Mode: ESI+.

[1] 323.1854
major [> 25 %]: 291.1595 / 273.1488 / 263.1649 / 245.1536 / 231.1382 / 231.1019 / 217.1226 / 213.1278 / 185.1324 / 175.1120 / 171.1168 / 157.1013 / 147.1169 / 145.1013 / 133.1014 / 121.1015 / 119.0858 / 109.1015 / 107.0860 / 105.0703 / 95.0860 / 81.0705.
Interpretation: Composition C18H27O5+; not identified further. (p = 0.98). RT = 589 s.
Peak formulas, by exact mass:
m/z 81.0705 C6H9+
m/z 95.0860 C7H11+
m/z 105.0703 C8H9+
m/z 107.0860 C8H11+
m/z 109.1015 C8H13+
m/z 119.0858 C9H11+
m/z 121.1015 C9H13+
m/z 133.1014 C10H13+ (C8H14O5 lost)
m/z 145.1013 C11H13+ (C7H14O5 lost)
m/z 147.1169 C11H15+ (C7H12O5 lost)
m/z 157.1013 C12H13+ (C6H14O5 lost)
m/z 171.1168 C13H15+ (C5H12O5 lost)
m/z 175.1120 C12H15O+ (C6H12O4 lost)
m/z 185.1324 C14H17+ (C4H10O5 lost)
m/z 213.1278 C15H17O+ (C3H10O4 lost)
m/z 217.1226 C14H17O2+ (C4H10O3 lost)
m/z 231.1382 C15H19O2+ (C3H8O3 lost)
m/z 245.1536 C16H21O2+ (C2H6O3 lost)
m/z 263.1649 C16H23O3+ (C2H4O2 lost)
m/z 273.1488 C17H21O3+ (CH6O2 lost)
m/z 291.1595 C17H23O4+ (CH4O lost)

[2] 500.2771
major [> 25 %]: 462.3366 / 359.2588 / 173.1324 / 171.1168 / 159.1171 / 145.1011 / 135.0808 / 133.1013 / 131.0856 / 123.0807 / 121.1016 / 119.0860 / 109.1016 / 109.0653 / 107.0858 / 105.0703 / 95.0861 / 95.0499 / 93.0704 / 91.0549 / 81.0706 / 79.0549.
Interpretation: Fragments are those of a lysophosphatidylethanolamine. Mass fits LPE 20:5, C25H42NO7P, as [M+H]+. Double-bond position and branching are not determined. RT = 586 s.
Peak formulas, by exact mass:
m/z 79.0549 C6H7+
m/z 81.0706 C6H9+
m/z 91.0549 C7H7+
m/z 93.0704 C7H9+
m/z 95.0499 C6H7O+
m/z 95.0861 C7H11+
m/z 105.0703 C8H9+
m/z 107.0858 C8H11+
m/z 109.0653 C7H9O+
m/z 109.1016 C8H13+
m/z 119.0860 C9H11+
m/z 121.1016 C9H13+
m/z 123.0807 C8H11O+
m/z 131.0856 C10H11+
m/z 133.1013 C10H13+
m/z 135.0808 C9H11O+
m/z 145.1011 C11H13+
m/z 159.1171 C12H15+
m/z 171.1168 C13H15+
m/z 173.1324 C13H17+
m/z 359.2588 C23H35O3+ (C2H8NO4P lost)

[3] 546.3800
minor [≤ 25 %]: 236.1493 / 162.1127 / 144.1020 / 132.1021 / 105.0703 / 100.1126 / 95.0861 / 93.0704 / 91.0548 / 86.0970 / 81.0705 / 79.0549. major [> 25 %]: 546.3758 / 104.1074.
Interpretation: Level 3: LDGTS 22:6 | C32H51NO6 | [M+H]+. RT = 602 s.
Peak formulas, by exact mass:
m/z 79.0549 C6H7+
m/z 81.0705 C6H9+
m/z 91.0548 C7H7+
m/z 93.0704 C7H9+
m/z 95.0861 C7H11+
m/z 100.1126 C6H14N+
m/z 105.0703 C8H9+
m/z 132.1021 C6H14NO2+
m/z 144.1020 C7H14NO2+
m/z 162.1127 C7H16NO3+
m/z 236.1493 C10H22NO5+
m/z 546.3758 precursor

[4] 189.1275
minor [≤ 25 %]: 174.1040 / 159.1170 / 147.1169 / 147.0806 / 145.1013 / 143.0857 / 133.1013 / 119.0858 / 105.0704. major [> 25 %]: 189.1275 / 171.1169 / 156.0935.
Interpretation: Composition C13H17O+; not identified further. (p = 1.00). RT = 588 s.
Peak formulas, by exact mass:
m/z 105.0704 C8H9+ (C5H8O lost)
m/z 119.0858 C9H11+ (C4H6O lost)
m/z 133.1013 C10H13+ (C3H4O lost)
m/z 143.0857 C11H11+ (C2H6O lost)
m/z 145.1013 C11H13+ (C2H4O lost)
m/z 147.0806 C10H11O+ (C3H6 lost)
m/z 147.1169 C11H15+ (C2H2O lost)
m/z 156.0935 C12H12+•
m/z 159.1170 C12H15+ (CH2O lost)
m/z 171.1169 C13H15+ (H2O lost)
m/z 189.1275 precursor

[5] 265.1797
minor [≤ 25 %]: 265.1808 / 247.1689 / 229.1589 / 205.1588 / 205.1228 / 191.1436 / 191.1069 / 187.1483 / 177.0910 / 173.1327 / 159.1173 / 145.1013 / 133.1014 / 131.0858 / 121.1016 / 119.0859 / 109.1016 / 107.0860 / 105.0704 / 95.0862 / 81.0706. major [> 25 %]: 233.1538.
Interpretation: Likely formula C16H24O3 ([M+H]+, ion C16H25O3+). (p = 0.89). RT = 612 s.
Peak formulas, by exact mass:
m/z 81.0706 C6H9+ (C10H16O3 lost)
m/z 95.0862 C7H11+ (C9H14O3 lost)
m/z 105.0704 C8H9+ (C8H16O3 lost)
m/z 107.0860 C8H11+ (C8H14O3 lost)
m/z 109.1016 C8H13+ (C8H12O3 lost)
m/z 119.0859 C9H11+ (C7H14O3 lost)
m/z 121.1016 C9H13+ (C7H12O3 lost)
m/z 131.0858 C10H11+ (C6H14O3 lost)
m/z 133.1014 C10H13+ (C6H12O3 lost)
m/z 145.1013 C11H13+ (C5H12O3 lost)
m/z 159.1173 C12H15+ (C4H10O3 lost)
m/z 173.1327 C13H17+ (C3H8O3 lost)
m/z 177.0910 C11H13O2+ (C5H12O lost)
m/z 187.1483 C14H19+ (C2H6O3 lost)
m/z 191.1069 C12H15O2+ (C4H10O lost)
m/z 191.1436 C13H19O+ (C3H6O2 lost)
m/z 205.1228 C13H17O2+ (C3H8O lost)
m/z 205.1588 C14H21O+ (C2H4O2 lost)
m/z 229.1589 C16H21O+ (2 H2O lost)
m/z 233.1538 C15H21O2+ (CH4O lost)
m/z 265.1808 precursor

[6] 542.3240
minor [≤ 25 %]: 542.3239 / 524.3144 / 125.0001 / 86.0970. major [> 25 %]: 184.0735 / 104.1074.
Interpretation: Level 3: LPC 20:5 | C28H48NO7P | [M+H]+. RT = 587 s.
Peak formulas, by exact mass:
m/z 86.0970 C5H12N+
m/z 104.1074 C5H14NO+
m/z 125.0001 C2H6O4P+
m/z 184.0735 C5H15NO4P+
m/z 524.3144 C28H47NO6P+ (H2O lost)
m/z 542.3239 precursor

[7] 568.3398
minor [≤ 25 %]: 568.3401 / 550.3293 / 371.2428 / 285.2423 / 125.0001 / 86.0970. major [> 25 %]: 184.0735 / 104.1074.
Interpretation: Fragments are those of a lysophosphatidylcholine. Mass fits LPC 22:6, C30H50NO7P, as [M+H]+. RT = 602 s.
Peak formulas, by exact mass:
m/z 86.0970 C5H12N+
m/z 104.1074 C5H14NO+
m/z 125.0001 C2H6O4P+
m/z 184.0735 C5H15NO4P+
m/z 285.2423 C17H33O3+
m/z 550.3293 C30H49NO6P+ (H2O lost)
m/z 568.3401 precursor

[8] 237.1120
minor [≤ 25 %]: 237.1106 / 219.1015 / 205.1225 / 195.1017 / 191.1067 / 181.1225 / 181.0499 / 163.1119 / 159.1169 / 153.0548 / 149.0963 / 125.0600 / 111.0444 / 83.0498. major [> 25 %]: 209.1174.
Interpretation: Composition C13H17O4+; not identified further. (p = 0.99). RT = 604 s.
Peak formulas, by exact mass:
m/z 83.0498 C5H7O+ (C8H10O3 lost)
m/z 111.0444 C6H7O2+ (C7H10O2 lost)
m/z 125.0600 C7H9O2+ (C6H8O2 lost)
m/z 149.0963 C10H13O+ (C3H4O3 lost)
m/z 153.0548 C8H9O3+ (C5H8O lost)
m/z 159.1169 C12H15+ (CH2O4 lost)
m/z 163.1119 C11H15O+ (C2H2O3 lost)
m/z 181.0499 C9H9O4+ (C4H8 lost)
m/z 181.1225 C11H17O2+ (C2O2 lost)
m/z 191.1067 C12H15O2+ (CH2O2 lost)
m/z 195.1017 C11H15O3+ (C2H2O lost)
m/z 209.1174 C12H17O3+ (CO lost)
m/z 219.1015 C13H15O3+ (H2O lost)
m/z 237.1106 precursor

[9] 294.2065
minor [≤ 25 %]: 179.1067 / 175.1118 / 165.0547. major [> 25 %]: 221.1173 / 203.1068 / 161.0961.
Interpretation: Composition C17H28NO3+; not identified further. Class: Benzene and substituted derivatives. (p = 1.00). RT = 621 s.
Peak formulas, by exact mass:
m/z 161.0961 C11H13O+ (C6H15NO2 lost)
m/z 165.0547 C9H9O3+ (C8H19N lost)
m/z 175.1118 C12H15O+ (C5H13NO2 lost)
m/z 179.1067 C11H15O2+ (C6H13NO lost)
m/z 221.1173 C13H17O3+ (C4H11N lost)

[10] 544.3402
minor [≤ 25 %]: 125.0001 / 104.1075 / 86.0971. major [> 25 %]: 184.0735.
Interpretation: Level 3: LPC 20:4 | C28H50NO7P | [M+H]+. RT = 597 s.
Peak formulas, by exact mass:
m/z 86.0971 C5H12N+
m/z 104.1075 C5H14NO+
m/z 125.0001 C2H6O4P+
m/z 184.0735 C5H15NO4P+

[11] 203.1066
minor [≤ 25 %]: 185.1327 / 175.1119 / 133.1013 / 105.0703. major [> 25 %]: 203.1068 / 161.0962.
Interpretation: Composition C13H15O2+; not identified further. (p = 1.00). RT = 620 s.
Peak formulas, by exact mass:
m/z 105.0703 C8H9+ (C5H6O2 lost)
m/z 133.1013 C10H13+ (C3H2O2 lost)
m/z 161.0962 C11H13O+ (C2H2O lost)
m/z 175.1119 C12H15O+ (CO lost)
m/z 203.1068 precursor

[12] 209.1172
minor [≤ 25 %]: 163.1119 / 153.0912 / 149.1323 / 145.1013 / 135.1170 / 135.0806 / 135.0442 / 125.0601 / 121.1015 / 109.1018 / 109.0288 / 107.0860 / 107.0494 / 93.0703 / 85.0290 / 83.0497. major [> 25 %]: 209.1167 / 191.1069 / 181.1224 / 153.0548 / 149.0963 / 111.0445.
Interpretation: Composition C12H17O3+; not identified further. (p = 1.00). RT = 605 s.
Peak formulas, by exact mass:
m/z 83.0497 C5H7O+ (C7H10O2 lost)
m/z 85.0290 C4H5O2+ (C8H12O lost)
m/z 93.0703 C7H9+ (C5H8O3 lost)
m/z 107.0494 C7H7O+ (C5H10O2 lost)
m/z 107.0860 C8H11+ (C4H6O3 lost)
m/z 109.0288 C6H5O2+ (C6H12O lost)
m/z 109.1018 C8H13+ (C4H4O3 lost)
m/z 111.0445 C6H7O2+ (C6H10O lost)
m/z 121.1015 C9H13+ (C3H4O3 lost)
m/z 125.0601 C7H9O2+ (C5H8O lost)
m/z 135.0442 C8H7O2+ (C4H10O lost)
m/z 135.0806 C9H11O+ (C3H6O2 lost)
m/z 135.1170 C10H15+ (C2H2O3 lost)
m/z 145.1013 C11H13+ (CH2O2 + H2O lost)
m/z 149.0963 C10H13O+ (C2H4O2 lost)
m/z 153.0548 C8H9O3+ (C4H8 lost)
m/z 153.0912 C9H13O2+ (C3H4O lost)
m/z 163.1119 C11H15O+ (CH2O2 lost)
m/z 181.1224 C11H17O2+ (CO lost)
m/z 191.1069 C12H15O2+ (H2O lost)
m/z 209.1167 precursor

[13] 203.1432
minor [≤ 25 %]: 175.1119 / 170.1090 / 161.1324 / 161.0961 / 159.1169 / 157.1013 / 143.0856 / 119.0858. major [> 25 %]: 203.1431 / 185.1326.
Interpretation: Composition C14H19O+; not identified further. (p = 1.00). RT = 622 s.
Peak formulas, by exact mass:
m/z 119.0858 C9H11+ (C5H8O lost)
m/z 143.0856 C11H11+ (C3H8O lost)
m/z 157.1013 C12H13+ (C2H6O lost)
m/z 159.1169 C12H15+ (C2H4O lost)
m/z 161.0961 C11H13O+ (C3H6 lost)
m/z 161.1324 C12H17+ (C2H2O lost)
m/z 170.1090 C13H14+•
m/z 175.1119 C12H15O+ (C2H4 lost)
m/z 185.1326 C14H17+ (H2O lost)
m/z 203.1431 precursor

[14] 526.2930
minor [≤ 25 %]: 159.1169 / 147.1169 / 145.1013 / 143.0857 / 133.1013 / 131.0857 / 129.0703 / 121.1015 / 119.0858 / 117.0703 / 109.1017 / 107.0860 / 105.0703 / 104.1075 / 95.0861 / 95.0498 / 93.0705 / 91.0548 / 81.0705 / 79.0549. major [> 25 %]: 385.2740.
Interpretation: Level 3: LPE 22:6 | C27H44NO7P | [M+H]+. RT = 595 s.
Peak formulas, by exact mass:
m/z 79.0549 C6H7+
m/z 81.0705 C6H9+
m/z 91.0548 C7H7+
m/z 93.0705 C7H9+
m/z 95.0498 C6H7O+
m/z 95.0861 C7H11+
m/z 105.0703 C8H9+
m/z 107.0860 C8H11+
m/z 109.1017 C8H13+
m/z 117.0703 C9H9+
m/z 119.0858 C9H11+
m/z 121.1015 C9H13+
m/z 129.0703 C10H9+
m/z 131.0857 C10H11+
m/z 133.1013 C10H13+
m/z 143.0857 C11H11+
m/z 145.1013 C11H13+
m/z 147.1169 C11H15+
m/z 159.1169 C12H15+
m/z 385.2740 C25H37O3+ (C2H8NO4P lost)

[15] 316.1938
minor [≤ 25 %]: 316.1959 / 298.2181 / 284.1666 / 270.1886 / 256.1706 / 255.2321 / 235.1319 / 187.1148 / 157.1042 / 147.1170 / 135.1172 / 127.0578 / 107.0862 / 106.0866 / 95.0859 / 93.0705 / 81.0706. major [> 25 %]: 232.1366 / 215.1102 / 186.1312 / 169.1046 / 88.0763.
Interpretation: Likely formula C16H29NO3S ([M+H]+, ion C16H30NO3S+). (p = 0.89). RT = 589 s.
Peak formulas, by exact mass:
m/z 81.0706 C6H9+
m/z 88.0763 C4H10NO+
m/z 93.0705 C7H9+
m/z 95.0859 C7H11+
m/z 106.0866 C4H12NO2+
m/z 107.0862 C8H11+
m/z 127.0578 C7H11S+ (C9H19NO3 lost)
m/z 135.1172 C10H15+ (C6H15NO3S lost)
m/z 147.1170 C11H15+ (C5H15NO3S lost)
m/z 157.1042 C9H17S+ (C7H13NO3 lost)
m/z 169.1046 C10H17S+ (C6H13NO3 lost)
m/z 186.1312 C10H20NS+ (C6H10O3 lost)
m/z 187.1148 C10H19OS+ (C6H11NO2 lost)
m/z 215.1102 C11H19O2S+ (C5H11NO lost)
m/z 232.1366 C11H22NO2S+ (C5H8O lost)
m/z 270.1886 C15H28NOS+ (CH2O2 lost)
m/z 316.1959 precursor

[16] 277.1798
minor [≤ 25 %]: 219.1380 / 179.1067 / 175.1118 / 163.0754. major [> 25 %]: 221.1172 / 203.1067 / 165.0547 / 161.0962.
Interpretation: Composition C17H25O3+; not identified further. (p = 1.00). RT = 620 s.
Peak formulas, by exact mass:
m/z 161.0962 C11H13O+ (C6H12O2 lost)
m/z 163.0754 C10H11O2+ (C7H14O lost)
m/z 165.0547 C9H9O3+ (C8H16 lost)
m/z 175.1118 C12H15O+ (C5H10O2 lost)
m/z 179.1067 C11H15O2+ (C6H10O lost)
m/z 203.1067 C13H15O2+ (C4H10O lost)
m/z 219.1380 C14H19O2+ (C3H6O lost)
m/z 221.1172 C13H17O3+ (C4H8 lost)
Structure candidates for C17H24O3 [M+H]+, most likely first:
0.10 CC(C)(C)C1=CC(=CC(=O)CO)C=C(C(C)(C)C)C1=O
0.90 none of these

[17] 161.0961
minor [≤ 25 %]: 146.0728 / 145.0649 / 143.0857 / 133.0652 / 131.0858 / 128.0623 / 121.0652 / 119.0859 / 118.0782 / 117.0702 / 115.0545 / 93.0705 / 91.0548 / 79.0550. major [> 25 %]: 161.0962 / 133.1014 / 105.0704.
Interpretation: Level 3: related to the [M+H]+ ion of 4-Phenyl-3-buten-2-one, CC(=O)C=Cc1ccccc1, with +CH2 (+14.0157 Da). 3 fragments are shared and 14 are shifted. Ion C11H13O+, neutral C11H12O. Reads as one more CH2 (methylated form or homolog). The link is tentative. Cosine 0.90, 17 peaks. May be an in-source fragment of scan 11. RT = 620 s.
Peak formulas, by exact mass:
m/z 79.0550 C6H7+ (C5H6O lost)
m/z 91.0548 C7H7+ (C4H6O lost)
m/z 93.0705 C7H9+ (C4H4O lost)
m/z 105.0704 C8H9+ (C3H4O lost)
m/z 115.0545 C9H7+ (C2H6O lost)
m/z 117.0702 C9H9+ (C2H4O lost)
m/z 119.0859 C9H11+ (C2H2O lost)
m/z 121.0652 C8H9O+ (C3H4 lost)
m/z 131.0858 C10H11+ (CH2O lost)
m/z 133.1014 C10H13+ (CO lost)
m/z 143.0857 C11H11+ (H2O lost)
m/z 145.0649 C10H9O+ (CH4 lost)
m/z 146.0728 C10H10O+•
m/z 161.0962 precursor

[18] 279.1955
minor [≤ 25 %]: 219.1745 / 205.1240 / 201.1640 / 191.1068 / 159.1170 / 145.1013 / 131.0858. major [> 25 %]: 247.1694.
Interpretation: Composition C17H27O3+; not identified further. (p = 1.00). RT = 619 s.
Peak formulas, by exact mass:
m/z 131.0858 C10H11+ (C7H16O3 lost)
m/z 145.1013 C11H13+ (C6H14O3 lost)
m/z 159.1170 C12H15+ (C5H12O3 lost)
m/z 191.1068 C12H15O2+ (C5H12O lost)
m/z 201.1640 C15H21+ (C2H6O3 lost)
m/z 219.1745 C15H23O+ (C2H4O2 lost)
m/z 247.1694 C16H23O2+ (CH4O lost)

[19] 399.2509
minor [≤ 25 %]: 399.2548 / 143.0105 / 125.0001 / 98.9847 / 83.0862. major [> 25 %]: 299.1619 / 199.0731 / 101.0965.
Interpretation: [M+H]+, C18H39O7P, CCCCOCCOP(=O)(OCCOCCCC)OCCOCCCC, Tri(butoxyethyl)phosphate [level 2]. Belongs to Organic acids and derivatives > Organic phosphoric acids and derivatives. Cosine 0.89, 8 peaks. RT = 624 s.
Peak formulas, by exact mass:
m/z 83.0862 C6H11+
m/z 98.9847 H4O4P+
m/z 101.0965 C6H13O+
m/z 125.0001 C2H6O4P+
m/z 143.0105 C2H8O5P+
m/z 199.0731 C6H16O5P+
m/z 299.1619 C12H28O6P+ (C6H12O lost)
m/z 399.2548 precursor

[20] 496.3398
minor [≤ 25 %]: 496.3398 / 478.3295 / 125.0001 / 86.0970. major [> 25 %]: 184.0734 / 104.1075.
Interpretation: Lipid: LPC 16:0 (C24H50NO7P, [M+H]+). RT = 616 s.
Peak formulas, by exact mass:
m/z 86.0970 C5H12N+
m/z 104.1075 C5H14NO+
m/z 125.0001 C2H6O4P+
m/z 184.0734 C5H15NO4P+
m/z 478.3295 C24H49NO6P+ (H2O lost)
m/z 496.3398 precursor

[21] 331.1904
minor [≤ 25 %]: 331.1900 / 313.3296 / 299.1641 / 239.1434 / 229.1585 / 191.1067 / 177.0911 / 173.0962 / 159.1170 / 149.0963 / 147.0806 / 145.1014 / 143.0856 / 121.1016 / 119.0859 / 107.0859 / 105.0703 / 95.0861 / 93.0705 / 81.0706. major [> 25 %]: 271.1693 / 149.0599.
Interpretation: Composition C20H27O4+; not identified further. (p = 1.00). RT = 622 s.
Peak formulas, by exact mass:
m/z 81.0706 C6H9+
m/z 93.0705 C7H9+
m/z 95.0861 C7H11+
m/z 105.0703 C8H9+
m/z 107.0859 C8H11+
m/z 119.0859 C9H11+
m/z 121.1016 C9H13+
m/z 143.0856 C11H11+ (C9H16O4 lost)
m/z 145.1014 C11H13+ (C9H14O4 lost)
m/z 147.0806 C10H11O+ (C10H16O3 lost)
m/z 149.0599 C9H9O2+ (C11H18O2 lost)
m/z 149.0963 C10H13O+ (C10H14O3 lost)
m/z 159.1170 C12H15+ (C8H12O4 lost)
m/z 173.0962 C12H13O+ (C8H14O3 lost)
m/z 177.0911 C11H13O2+ (C9H14O2 lost)
m/z 191.1067 C12H15O2+ (C8H12O2 lost)
m/z 229.1585 C16H21O+ (C4H6O3 lost)
m/z 239.1434 C17H19O+ (C3H8O3 lost)
m/z 271.1693 C18H23O2+ (C2H4O2 lost)
m/z 299.1641 C19H23O3+ (CH4O lost)
m/z 331.1900 precursor

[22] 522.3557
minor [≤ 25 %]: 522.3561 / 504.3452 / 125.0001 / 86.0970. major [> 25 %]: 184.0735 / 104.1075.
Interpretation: Fragments are those of a lysophosphatidylcholine. Mass fits LPC 18:1, C26H52NO7P, as [M+H]+. RT = 621 s.
Peak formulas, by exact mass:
m/z 86.0970 C5H12N+
m/z 104.1075 C5H14NO+
m/z 125.0001 C2H6O4P+
m/z 184.0735 C5H15NO4P+
m/z 504.3452 C26H51NO6P+ (H2O lost)
m/z 522.3561 precursor

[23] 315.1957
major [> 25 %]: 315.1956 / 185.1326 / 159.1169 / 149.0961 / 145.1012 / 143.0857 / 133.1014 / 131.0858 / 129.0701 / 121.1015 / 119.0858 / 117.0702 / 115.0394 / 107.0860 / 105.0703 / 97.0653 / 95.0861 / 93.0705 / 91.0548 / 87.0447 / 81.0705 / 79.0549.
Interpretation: Composition C20H27O3+; not identified further. (p = 1.00). RT = 622 s.
Peak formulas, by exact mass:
m/z 79.0549 C6H7+
m/z 81.0705 C6H9+
m/z 87.0447 C4H7O2+
m/z 91.0548 C7H7+
m/z 93.0705 C7H9+
m/z 95.0861 C7H11+
m/z 97.0653 C6H9O+
m/z 105.0703 C8H9+
m/z 107.0860 C8H11+
m/z 115.0394 C5H7O3+
m/z 117.0702 C9H9+ (C11H18O3 lost)
m/z 119.0858 C9H11+ (C11H16O3 lost)
m/z 121.1015 C9H13+ (C11H14O3 lost)
m/z 129.0701 C10H9+ (C10H18O3 lost)
m/z 131.0858 C10H11+ (C10H16O3 lost)
m/z 133.1014 C10H13+ (C10H14O3 lost)
m/z 143.0857 C11H11+ (C9H16O3 lost)
m/z 145.1012 C11H13+ (C9H14O3 lost)
m/z 149.0961 C10H13O+ (C10H14O2 lost)
m/z 159.1169 C12H15+ (C8H12O3 lost)
m/z 185.1326 C14H17+ (C6H10O3 lost)
m/z 315.1956 precursor

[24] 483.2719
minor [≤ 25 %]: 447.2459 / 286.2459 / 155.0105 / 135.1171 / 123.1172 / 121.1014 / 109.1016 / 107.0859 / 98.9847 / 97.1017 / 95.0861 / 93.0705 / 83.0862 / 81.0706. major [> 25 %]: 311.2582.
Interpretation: Likely formula C22H43O9P ([M+H]+, ion C22H44O9P+). Class: Glycerophospholipids. (p = 0.96). RT = 605 s.
Peak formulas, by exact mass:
m/z 81.0706 C6H9+
m/z 83.0862 C6H11+
m/z 93.0705 C7H9+
m/z 95.0861 C7H11+
m/z 97.1017 C7H13+
m/z 98.9847 H4O4P+
m/z 107.0859 C8H11+
m/z 109.1016 C8H13+
m/z 121.1014 C9H13+
m/z 123.1172 C9H15+
m/z 135.1171 C10H15+
m/z 155.0105 C3H8O5P+
m/z 311.2582 C19H35O3+ (C3H9O6P lost)

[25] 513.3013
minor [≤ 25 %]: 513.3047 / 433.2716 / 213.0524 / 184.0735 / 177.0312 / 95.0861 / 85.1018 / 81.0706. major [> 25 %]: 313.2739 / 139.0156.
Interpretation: No annotation. RT = 615 s

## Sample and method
Source given for the study: environmental samples
Acquired on: Q Exactive
Preparation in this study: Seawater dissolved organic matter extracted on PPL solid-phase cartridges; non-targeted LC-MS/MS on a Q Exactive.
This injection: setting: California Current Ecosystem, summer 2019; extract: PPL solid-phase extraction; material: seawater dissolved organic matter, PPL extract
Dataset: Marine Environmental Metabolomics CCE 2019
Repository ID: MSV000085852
